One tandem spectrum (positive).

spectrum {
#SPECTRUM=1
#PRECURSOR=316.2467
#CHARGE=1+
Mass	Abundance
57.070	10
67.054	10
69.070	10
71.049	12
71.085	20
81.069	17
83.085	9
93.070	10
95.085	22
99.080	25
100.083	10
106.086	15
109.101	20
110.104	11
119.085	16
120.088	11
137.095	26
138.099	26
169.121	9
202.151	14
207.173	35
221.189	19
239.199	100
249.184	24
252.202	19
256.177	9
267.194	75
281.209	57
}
C17H34NO4+; most likely C17H30O4 as [M+NH4]+. No structure assigned. Elutes at 10.3 min.
Annotated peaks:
  m/z 281.209 C17H29O3+ loss of H2O + NH3
  m/z 267.194 C16H27O3+ loss of CH7NO
  m/z 249.184 C16H25O2+ loss of CH9NO2
  m/z 239.199 C15H27O2+ loss of C2H7NO2
  m/z 221.189 C15H25O+ loss of C2H9NO3
  m/z 207.173 C14H23O+
  m/z 169.121 C10H17O2+
  m/z 137.095 C9H13O+
  m/z 119.085 C9H11+
  m/z 109.101 C8H13+
  m/z 99.080 C6H11O+
  m/z 95.085 C7H11+
  m/z 93.070 C7H9+
  m/z 83.085 C6H11+
  m/z 81.069 C6H9+
  m/z 71.085 C5H11+
  m/z 71.049 C4H7O+
  m/z 69.070 C5H9+
  m/z 67.054 C5H7+
  m/z 57.070 C4H9+

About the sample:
Source given for the study: environmental samples
Sample: extract: PPL solid-phase extraction; material: algae extract 15% in marine DOM; method: laboratory 30
Dataset: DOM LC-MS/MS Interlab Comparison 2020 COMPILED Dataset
Keywords: Dissolved Organic Matter, interlab comparison
